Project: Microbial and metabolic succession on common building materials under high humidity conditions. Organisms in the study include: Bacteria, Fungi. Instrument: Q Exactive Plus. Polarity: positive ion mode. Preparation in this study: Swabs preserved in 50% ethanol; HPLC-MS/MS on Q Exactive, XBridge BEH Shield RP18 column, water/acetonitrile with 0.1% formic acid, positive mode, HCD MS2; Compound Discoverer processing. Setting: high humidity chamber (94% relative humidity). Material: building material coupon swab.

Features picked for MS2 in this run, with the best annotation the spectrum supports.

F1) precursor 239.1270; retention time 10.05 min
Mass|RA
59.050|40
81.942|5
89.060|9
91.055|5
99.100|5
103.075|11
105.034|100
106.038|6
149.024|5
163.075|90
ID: C13H19O4+; most likely C13H18O4 as [M+H]+. No structure assigned.
Peak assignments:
  m/z 59.050 C3H7O+ (C10H12O3 lost)
  m/z 89.060 C4H9O2+ (C9H10O2 lost)
  m/z 91.055 C7H7+ (C6H12O4 lost)
  m/z 103.075 C5H11O2+ (C8H8O2 lost)
  m/z 105.034 C7H5O+ (C6H14O3 lost)
  m/z 163.075 C10H11O2+ (C3H8O2 lost)
Possible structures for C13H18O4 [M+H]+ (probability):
  0.14 2-[2-(2-methoxyethoxy)ethoxy]-1-phenylethanone, COCCOCCOCC(=O)c1ccccc1
  0.09 1-(2-hydroxypropoxy)propan-2-yl benzoate, CC(O)COCC(C)OC(=O)c1ccccc1
  0.77 something else

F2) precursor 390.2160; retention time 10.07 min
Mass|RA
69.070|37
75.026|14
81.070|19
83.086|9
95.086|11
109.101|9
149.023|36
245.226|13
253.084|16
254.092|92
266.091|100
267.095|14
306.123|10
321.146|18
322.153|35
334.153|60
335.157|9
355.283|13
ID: C24H28N3O2+; most likely C24H27N3O2 as [M+H]+. No structure assigned.
Peak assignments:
  m/z 69.070 C5H9+
  m/z 81.070 C6H9+
  m/z 83.086 C6H11+
  m/z 95.086 C7H11+
  m/z 109.101 C8H13+
  m/z 253.084 C14H11N3O2+•
  m/z 254.092 C14H12N3O2+ (C10H16 lost)
  m/z 266.091 C15H12N3O2+ (C9H16 lost)
  m/z 306.123 C18H16N3O2+ (C6H12 lost)
  m/z 321.146 C19H19N3O2+•
  m/z 334.153 C20H20N3O2+ (C4H8 lost)

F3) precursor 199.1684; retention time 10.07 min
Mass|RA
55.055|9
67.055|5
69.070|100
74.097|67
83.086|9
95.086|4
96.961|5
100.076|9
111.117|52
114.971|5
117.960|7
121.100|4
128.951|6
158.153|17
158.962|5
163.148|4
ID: C12H23O2+; most likely C12H22O2 as [M+H]+. No structure assigned.
Peak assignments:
  m/z 55.055 C4H7+ (C8H16O2 lost)
  m/z 67.055 C5H7+ (C7H16O2 lost)
  m/z 69.070 C5H9+ (C7H14O2 lost)
  m/z 83.086 C6H11+ (C6H12O2 lost)
  m/z 95.086 C7H11+ (C5H12O2 lost)
  m/z 111.117 C8H15+ (C4H8O2 lost)
  m/z 121.100 C9H13+ (C3H10O2 lost)
  m/z 163.148 C12H19+ (2 H2O lost)

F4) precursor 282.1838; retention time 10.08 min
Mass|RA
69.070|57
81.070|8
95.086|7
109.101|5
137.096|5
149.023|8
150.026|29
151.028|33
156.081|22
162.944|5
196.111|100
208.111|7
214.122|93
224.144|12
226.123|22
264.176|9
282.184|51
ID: C19H24NO+; most likely C19H23NO as [M+H]+. No structure assigned.
Peak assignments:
  m/z 69.070 C5H9+
  m/z 81.070 C6H9+
  m/z 95.086 C7H11+ (C12H13NO lost)
  m/z 109.101 C8H13+ (C11H11NO lost)
  m/z 137.096 C9H13O+ (C10H11N lost)
  m/z 156.081 C11H10N+ (C8H14O lost)
  m/z 196.111 C14H14N+ (C5H10O lost)
  m/z 208.111 C15H14N+ (C4H10O lost)
  m/z 214.122 C14H16NO+ (C5H8 lost)
  m/z 224.144 C16H18N+ (C3H6O lost)
  m/z 226.123 C15H16NO+ (C4H8 lost)
  m/z 264.176 C19H22N+ (H2O lost)
  m/z 282.184 precursor
Possible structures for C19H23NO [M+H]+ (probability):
  0.24 C=CC(C)(C)c1[nH]c2cc(CC=C(C)C)ccc2c1C=O
  0.22 C=CC(C)(C)c1[nH]c2ccc(CC=C(C)C)cc2c1C=O
  0.04 CC(C)=CCC(C)(C=C(C)C=O)c1ccc(C)c(C#N)c1
  0.50 something else

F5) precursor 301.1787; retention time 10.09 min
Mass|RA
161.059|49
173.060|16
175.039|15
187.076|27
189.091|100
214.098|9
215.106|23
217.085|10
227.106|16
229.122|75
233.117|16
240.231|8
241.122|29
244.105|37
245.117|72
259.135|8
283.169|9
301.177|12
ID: Composition C19H25O3+; not identified further.
Peak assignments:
  m/z 161.059 C10H9O2+ (C9H16O lost)
  m/z 173.060 C11H9O2+ (C8H16O lost)
  m/z 175.039 C10H7O3+ (C9H18 lost)
  m/z 187.076 C12H11O2+ (C7H14O lost)
  m/z 189.091 C12H13O2+ (C7H12O lost)
  m/z 215.106 C14H15O2+ (C5H10O lost)
  m/z 217.085 C13H13O3+ (C6H12 lost)
  m/z 227.106 C15H15O2+ (C4H10O lost)
  m/z 229.122 C15H17O2+ (C4H8O lost)
  m/z 233.117 C14H17O3+ (C5H8 lost)
  m/z 241.122 C16H17O2+ (C3H8O lost)
  m/z 245.117 C15H17O3+ (C4H8 lost)
  m/z 283.169 C19H23O2+ (H2O lost)
  m/z 301.177 precursor

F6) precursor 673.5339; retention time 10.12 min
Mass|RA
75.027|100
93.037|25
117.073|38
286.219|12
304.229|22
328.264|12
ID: No confident match or formula.

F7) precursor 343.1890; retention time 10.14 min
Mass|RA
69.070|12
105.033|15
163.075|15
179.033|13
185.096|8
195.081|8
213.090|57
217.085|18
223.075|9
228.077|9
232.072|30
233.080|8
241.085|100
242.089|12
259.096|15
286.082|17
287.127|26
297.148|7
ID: C21H27O4+; most likely C21H26O4 as [M+H]+. No structure assigned.
Peak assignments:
  m/z 69.070 C5H9+
  m/z 105.033 C7H5O+
  m/z 163.075 C10H11O2+ (C11H16O2 lost)
  m/z 179.033 C9H7O4+ (C12H20 lost)
  m/z 185.096 C13H13O+ (C8H14O3 lost)
  m/z 195.081 C14H11O+ (C7H16O3 lost)
  m/z 213.090 C14H13O2+ (C7H14O2 lost)
  m/z 217.085 C13H13O3+ (C8H14O lost)
  m/z 232.072 C13H12O4+•
  m/z 233.080 C13H13O4+ (C8H14 lost)
  m/z 241.085 C15H13O3+ (C6H14O lost)
  m/z 259.096 C15H15O4+ (C6H12 lost)
  m/z 287.127 C17H19O4+ (C4H8 lost)
  m/z 297.148 C19H21O3+ (C2H6O lost)

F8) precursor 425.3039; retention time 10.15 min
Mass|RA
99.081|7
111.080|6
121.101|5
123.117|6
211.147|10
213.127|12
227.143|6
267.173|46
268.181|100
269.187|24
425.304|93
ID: Composition C28H41O3+; not identified further. Class: Steroids and steroid derivatives.
Peak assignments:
  m/z 99.081 C6H11O+
  m/z 111.080 C7H11O+
  m/z 121.101 C9H13+
  m/z 123.117 C9H15+
  m/z 211.147 C16H19+
  m/z 213.127 C15H17O+
  m/z 227.143 C16H19O+ (C12H22O2 lost)
  m/z 267.173 C19H23O+ (C9H18O2 lost)
  m/z 268.181 C19H24O+•
  m/z 425.304 precursor

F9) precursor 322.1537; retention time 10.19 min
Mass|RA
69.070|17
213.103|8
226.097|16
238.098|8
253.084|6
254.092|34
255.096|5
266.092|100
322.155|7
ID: Composition C19H20N3O2+; not identified further. Class: Indoles and derivatives.
Peak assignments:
  m/z 69.070 C5H9+
  m/z 213.103 C13H13N2O+ (C6H7NO lost)
  m/z 226.097 C13H12N3O+ (C6H8O lost)
  m/z 238.098 C14H12N3O+ (C5H8O lost)
  m/z 254.092 C14H12N3O2+ (C5H8 lost)
  m/z 266.092 C15H12N3O2+ (C4H8 lost)
  m/z 322.155 precursor

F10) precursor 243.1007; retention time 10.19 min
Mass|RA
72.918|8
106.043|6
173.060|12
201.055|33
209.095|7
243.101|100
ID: Composition C15H15O3+; not identified further.
Peak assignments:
  m/z 173.060 C11H9O2+ (C4H6O lost)
  m/z 201.055 C12H9O3+ (C3H6 lost)
  m/z 243.101 precursor
Possible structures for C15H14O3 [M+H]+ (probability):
  0.36 Salpriolactone, Cc1ccc2cc(C(C)C)c(O)c3c2c1C(=O)O3
  0.08 2-methyl-7-phenyl-3,4-dihydro-2H-pyrano[3,2-c]pyran-5-one, CC1CCc2c(cc(-c3ccccc3)oc2=O)O1
  0.05 2-phenyl-5-propan-2-yloxycyclohexa-2,5-diene-1,4-dione, CC(C)OC1=CC(=O)C(c2ccccc2)=CC1=O
  0.51 something else

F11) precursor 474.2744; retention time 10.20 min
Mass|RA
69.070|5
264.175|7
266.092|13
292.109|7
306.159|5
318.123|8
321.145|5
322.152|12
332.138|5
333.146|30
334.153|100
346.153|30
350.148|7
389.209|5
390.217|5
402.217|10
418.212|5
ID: C29H36N3O3+; most likely C29H35N3O3 as [M+H]+. No structure assigned.
Peak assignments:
  m/z 69.070 C5H9+
  m/z 264.175 C19H22N+
  m/z 266.092 C15H12N3O2+
  m/z 292.109 C17H14N3O2+ (C12H22O lost)
  m/z 306.159 C19H20N3O+ (C10H16O2 lost)
  m/z 318.123 C19H16N3O2+ (C10H20O lost)
  m/z 332.138 C20H18N3O2+ (C9H18O lost)
  m/z 333.146 C20H19N3O2+•
  m/z 334.153 C20H20N3O2+ (C9H16O lost)
  m/z 346.153 C21H20N3O2+ (C8H16O lost)
  m/z 350.148 C20H20N3O3+ (C9H16 lost)
  m/z 390.217 C24H28N3O2+ (C5H8O lost)
  m/z 402.217 C25H28N3O2+ (C4H8O lost)
  m/z 418.212 C25H28N3O3+ (C4H8 lost)

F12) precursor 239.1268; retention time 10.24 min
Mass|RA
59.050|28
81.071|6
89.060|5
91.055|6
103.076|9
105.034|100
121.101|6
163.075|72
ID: C13H19O4+; most likely C13H18O4 as [M+H]+. No structure assigned.
Peak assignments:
  m/z 59.050 C3H7O+ (C10H12O3 lost)
  m/z 81.071 C6H9+ (C7H10O4 lost)
  m/z 89.060 C4H9O2+ (C9H10O2 lost)
  m/z 91.055 C7H7+ (C6H12O4 lost)
  m/z 103.076 C5H11O2+ (C8H8O2 lost)
  m/z 105.034 C7H5O+ (C6H14O3 lost)
  m/z 121.101 C9H13+ (C4H6O4 lost)
  m/z 163.075 C10H11O2+ (C3H8O2 lost)
Possible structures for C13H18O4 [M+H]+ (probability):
  0.14 2-[2-(2-methoxyethoxy)ethoxy]-1-phenylethanone, COCCOCCOCC(=O)c1ccccc1
  0.09 1-(2-hydroxypropoxy)propan-2-yl benzoate, CC(O)COCC(C)OC(=O)c1ccccc1
  0.77 something else

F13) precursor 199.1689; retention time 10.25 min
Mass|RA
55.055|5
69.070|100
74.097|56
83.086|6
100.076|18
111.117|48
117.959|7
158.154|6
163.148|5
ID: C12H23O2+; most likely C12H22O2 as [M+H]+. No structure assigned.
Peak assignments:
  m/z 55.055 C4H7+ (C8H16O2 lost)
  m/z 69.070 C5H9+ (C7H14O2 lost)
  m/z 83.086 C6H11+ (C6H12O2 lost)
  m/z 111.117 C8H15+ (C4H8O2 lost)
  m/z 163.148 C12H19+ (2 H2O lost)

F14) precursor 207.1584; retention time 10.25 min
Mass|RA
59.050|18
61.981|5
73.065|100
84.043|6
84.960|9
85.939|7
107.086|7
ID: C10H23O4+; most likely C10H22O4 as [M+H]+. No structure assigned.
Peak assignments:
  m/z 59.050 C3H7O+ (C7H16O3 lost)
  m/z 73.065 C4H9O+ (C6H14O3 lost)
  m/z 107.086 C8H11+ (C2H12O4 lost)
Possible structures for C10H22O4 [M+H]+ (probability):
  0.44 COCC(C)OCC(C)OCC(C)O
  0.04 2-[2-(2-methoxypropoxy)propoxy]propan-1-ol, COC(C)COC(C)COC(C)CO
  0.52 something else

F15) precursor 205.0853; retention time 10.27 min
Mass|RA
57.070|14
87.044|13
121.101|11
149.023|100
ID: Composition C12H13O3+; not identified further.
Peak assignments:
  m/z 57.070 C4H9+ (C8H4O3 lost)
  m/z 87.044 C4H7O2+ (C8H6O lost)
  m/z 121.101 C9H13+ (C3O3 lost)
  m/z 149.023 C8H5O3+ (C4H8 lost)

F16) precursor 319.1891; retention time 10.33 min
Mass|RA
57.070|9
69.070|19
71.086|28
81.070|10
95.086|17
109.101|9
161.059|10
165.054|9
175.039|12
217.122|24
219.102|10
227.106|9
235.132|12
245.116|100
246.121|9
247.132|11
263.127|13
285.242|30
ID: Composition C19H27O4+; not identified further.
Peak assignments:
  m/z 57.070 C4H9+
  m/z 69.070 C5H9+
  m/z 71.086 C5H11+
  m/z 81.070 C6H9+
  m/z 95.086 C7H11+
  m/z 109.101 C8H13+
  m/z 161.059 C10H9O2+ (C9H18O2 lost)
  m/z 165.054 C9H9O3+ (C10H18O lost)
  m/z 175.039 C10H7O3+ (C9H20O lost)
  m/z 217.122 C14H17O2+ (C5H10O2 lost)
  m/z 219.102 C13H15O3+ (C6H12O lost)
  m/z 235.132 C14H19O3+ (C5H8O lost)
  m/z 245.116 C15H17O3+ (C4H10O lost)
  m/z 247.132 C15H19O3+ (C4H8O lost)
  m/z 263.127 C15H19O4+ (C4H8 lost)

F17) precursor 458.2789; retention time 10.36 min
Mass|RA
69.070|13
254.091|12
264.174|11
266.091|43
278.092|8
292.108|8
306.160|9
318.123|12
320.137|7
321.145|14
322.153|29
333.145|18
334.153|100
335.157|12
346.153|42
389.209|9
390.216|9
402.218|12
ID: C29H36N3O2+; most likely C29H35N3O2 as [M+H]+. No structure assigned. Class: Indoles and derivatives.
Peak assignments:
  m/z 69.070 C5H9+
  m/z 254.091 C14H12N3O2+
  m/z 264.174 C19H22N+ (C10H14N2O2 lost)
  m/z 266.091 C15H12N3O2+ (C14H24 lost)
  m/z 278.092 C16H12N3O2+ (C13H24 lost)
  m/z 292.108 C17H14N3O2+ (C12H22 lost)
  m/z 306.160 C19H20N3O+ (C10H16O lost)
  m/z 318.123 C19H16N3O2+ (C10H20 lost)
  m/z 321.145 C19H19N3O2+•
  m/z 322.153 C19H20N3O2+ (C10H16 lost)
  m/z 333.145 C20H19N3O2+•
  m/z 334.153 C20H20N3O2+ (C9H16 lost)
  m/z 346.153 C21H20N3O2+ (C8H16 lost)
  m/z 390.216 C24H28N3O2+ (C5H8 lost)
  m/z 402.218 C25H28N3O2+ (C4H8 lost)
Possible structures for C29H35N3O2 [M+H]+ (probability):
  0.09 C=CC(C)(C)c1[nH]c2c(CC=C(C)C)cc(CC=C(C)C)cc2c1C=c1nc(O)c(=C)[nH]c1=O
  0.03 C=CC(C)(C)c1[nH]c2ccc(CC=C(C)C)c(CC=C(C)C)c2c1C=c1nc(O)c(=C)[nH]c1=O
  0.88 something else

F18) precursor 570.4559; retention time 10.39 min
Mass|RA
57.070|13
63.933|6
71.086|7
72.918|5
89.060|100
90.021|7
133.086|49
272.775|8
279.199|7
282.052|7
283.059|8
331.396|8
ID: C29H64NO9+; most likely C29H60O9 as [M+NH4]+. No structure assigned. Class: Organooxygen compounds.
Peak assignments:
  m/z 57.070 C4H9+
  m/z 71.086 C5H11+
  m/z 89.060 C4H9O2+
  m/z 133.086 C6H13O3+
Possible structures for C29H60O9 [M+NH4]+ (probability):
  0.25 CCCCCCCCCCCCCOCCOCCOCCOCCOCCOCCOCCOCCO
  0.03 CC(C)CCCCCCCCCCOCCOCCOCCOCCOCCOCCOCCOCCO
  0.72 something else

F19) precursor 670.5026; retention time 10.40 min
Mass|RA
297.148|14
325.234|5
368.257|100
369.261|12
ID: Unknown.

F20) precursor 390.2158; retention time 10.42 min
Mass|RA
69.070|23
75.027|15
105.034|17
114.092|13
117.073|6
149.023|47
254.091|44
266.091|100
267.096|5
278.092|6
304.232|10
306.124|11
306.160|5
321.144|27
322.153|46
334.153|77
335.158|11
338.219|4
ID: C24H28N3O2+; most likely C24H27N3O2 as [M+H]+. No structure assigned. Class: Indoles and derivatives.
Peak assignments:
  m/z 69.070 C5H9+
  m/z 105.034 C7H5O+
  m/z 114.092 C6H12NO+
  m/z 254.091 C14H12N3O2+ (C10H16 lost)
  m/z 266.091 C15H12N3O2+ (C9H16 lost)
  m/z 278.092 C16H12N3O2+ (C8H16 lost)
  m/z 306.124 C18H16N3O2+ (C6H12 lost)
  m/z 306.160 C19H20N3O+ (C5H8O lost)
  m/z 334.153 C20H20N3O2+ (C4H8 lost)
Possible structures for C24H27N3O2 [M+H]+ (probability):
  0.08 C=CC(C)(C)c1[nH]c2ccc(CC=C(C)C)cc2c1C=c1nc(O)c(=C)[nH]c1=O
  0.06 C=CC(C)(C)c1[nH]c2c(CC=C(C)C)cccc2c1C=c1nc(O)c(=C)[nH]c1=O
  0.06 C=CC(C)(C)c1[nH]c2cc(CC=C(C)C)ccc2c1C=c1nc(O)c(=C)nc1O
  0.80 something else

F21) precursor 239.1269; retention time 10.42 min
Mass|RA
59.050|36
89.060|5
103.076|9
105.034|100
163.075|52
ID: C13H19O4+; most likely C13H18O4 as [M+H]+. No structure assigned.
Peak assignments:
  m/z 59.050 C3H7O+ (C10H12O3 lost)
  m/z 89.060 C4H9O2+ (C9H10O2 lost)
  m/z 103.076 C5H11O2+ (C8H8O2 lost)
  m/z 105.034 C7H5O+ (C6H14O3 lost)
  m/z 163.075 C10H11O2+ (C3H8O2 lost)
Possible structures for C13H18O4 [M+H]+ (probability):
  0.14 2-[2-(2-methoxyethoxy)ethoxy]-1-phenylethanone, COCCOCCOCC(=O)c1ccccc1
  0.09 1-(2-hydroxypropoxy)propan-2-yl benzoate, CC(O)COCC(C)OC(=O)c1ccccc1
  0.77 something else

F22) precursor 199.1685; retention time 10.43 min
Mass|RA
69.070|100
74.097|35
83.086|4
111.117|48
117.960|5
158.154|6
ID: C12H23O2+; most likely C12H22O2 as [M+H]+. No structure assigned.
Peak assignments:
  m/z 69.070 C5H9+ (C7H14O2 lost)
  m/z 83.086 C6H11+ (C6H12O2 lost)
  m/z 111.117 C8H15+ (C4H8O2 lost)

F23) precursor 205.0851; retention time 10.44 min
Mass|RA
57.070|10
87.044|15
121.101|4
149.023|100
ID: Composition C12H13O3+; not identified further.
Peak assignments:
  m/z 57.070 C4H9+ (C8H4O3 lost)
  m/z 87.044 C4H7O2+ (C8H6O lost)
  m/z 121.101 C9H13+ (C3O3 lost)
  m/z 149.023 C8H5O3+ (C4H8 lost)

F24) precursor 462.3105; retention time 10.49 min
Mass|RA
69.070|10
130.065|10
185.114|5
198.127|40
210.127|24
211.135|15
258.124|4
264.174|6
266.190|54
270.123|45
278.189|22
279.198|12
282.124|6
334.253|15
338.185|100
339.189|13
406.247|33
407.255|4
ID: Tentative: echinulin (C29H39N3O2, [M+H]+), C=CC(C)(C)c1[nH]c2c(CC=C(C)C)cc(CC=C(C)C)cc2c1CC1NC(=O)C(C)NC1=O, or a close isomer.
Peak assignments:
  m/z 130.065 C9H8N+
  m/z 198.127 C14H16N+
  m/z 210.127 C15H16N+
  m/z 211.135 C15H17N+•
  m/z 264.174 C19H22N+ (C10H18N2O2 lost)
  m/z 266.190 C19H24N+ (C10H16N2O2 lost)
  m/z 270.123 C15H16N3O2+ (C14H24 lost)
  m/z 278.189 C20H24N+ (C9H16N2O2 lost)
  m/z 279.198 C20H25N+•
  m/z 282.124 C16H16N3O2+ (C13H24 lost)
  m/z 334.253 C24H32N+ (C5H8N2O2 lost)
  m/z 338.185 C20H24N3O2+ (C9H16 lost)
  m/z 406.247 C25H32N3O2+ (C4H8 lost)

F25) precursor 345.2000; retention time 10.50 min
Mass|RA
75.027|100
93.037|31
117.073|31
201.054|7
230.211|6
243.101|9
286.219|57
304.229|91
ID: No annotation.

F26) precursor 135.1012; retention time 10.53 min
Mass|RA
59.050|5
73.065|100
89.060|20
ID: Composition C6H15O3+; not identified further. Class: Organooxygen compounds.
Peak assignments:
  m/z 59.050 C3H7O+ (C3H8O2 lost)
  m/z 73.065 C4H9O+ (C2H6O2 lost)
  m/z 89.060 C4H9O2+ (C2H6O lost)

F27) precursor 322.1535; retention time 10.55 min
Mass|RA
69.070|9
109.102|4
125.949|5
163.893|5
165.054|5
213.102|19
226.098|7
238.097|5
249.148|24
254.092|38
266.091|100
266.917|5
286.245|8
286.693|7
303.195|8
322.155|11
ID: Ion formula probably C19H20N3O2+.
Peak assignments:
  m/z 69.070 C5H9+
  m/z 109.102 C8H13+
  m/z 213.102 C13H13N2O+ (C6H7NO lost)
  m/z 226.098 C13H12N3O+ (C6H8O lost)
  m/z 238.097 C14H12N3O+ (C5H8O lost)
  m/z 254.092 C14H12N3O2+ (C5H8 lost)
  m/z 266.091 C15H12N3O2+ (C4H8 lost)
  m/z 322.155 precursor

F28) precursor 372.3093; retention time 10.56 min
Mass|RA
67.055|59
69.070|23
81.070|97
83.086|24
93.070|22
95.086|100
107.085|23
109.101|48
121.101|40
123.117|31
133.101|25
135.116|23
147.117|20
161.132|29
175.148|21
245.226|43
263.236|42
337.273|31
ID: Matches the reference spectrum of MG 18:2: C21H38O4, ion [M+NH4]+.
Peak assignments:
  m/z 81.070 C6H9+
  m/z 83.086 C6H11+
  m/z 93.070 C7H9+
  m/z 95.086 C7H11+
  m/z 107.085 C8H11+
  m/z 109.101 C8H13+
  m/z 121.101 C9H13+
  m/z 123.117 C9H15+
  m/z 133.101 C10H13+
  m/z 135.116 C10H15+
  m/z 147.117 C11H15+
  m/z 161.132 C12H17+
  m/z 175.148 C13H19+ (C8H23NO4 lost)
  m/z 245.226 C18H29+ (C3H13NO4 lost)
  m/z 263.236 C18H31O+ (C3H11NO3 lost)
  m/z 337.273 C21H37O3+ (H2O + NH3 lost)

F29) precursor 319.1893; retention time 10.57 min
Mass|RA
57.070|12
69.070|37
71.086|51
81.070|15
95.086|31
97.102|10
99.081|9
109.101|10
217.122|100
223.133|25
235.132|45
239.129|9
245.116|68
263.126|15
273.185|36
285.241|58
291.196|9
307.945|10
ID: Composition C19H27O4+; not identified further.
Peak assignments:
  m/z 57.070 C4H9+
  m/z 69.070 C5H9+
  m/z 71.086 C5H11+
  m/z 81.070 C6H9+
  m/z 95.086 C7H11+
  m/z 97.102 C7H13+
  m/z 99.081 C6H11O+
  m/z 109.101 C8H13+
  m/z 217.122 C14H17O2+ (C5H10O2 lost)
  m/z 223.133 C13H19O3+ (C6H8O lost)
  m/z 235.132 C14H19O3+ (C5H8O lost)
  m/z 245.116 C15H17O3+ (C4H10O lost)
  m/z 263.126 C15H19O4+ (C4H8 lost)
  m/z 273.185 C18H25O2+ (CH2O2 lost)
  m/z 291.196 C18H27O3+ (CO lost)
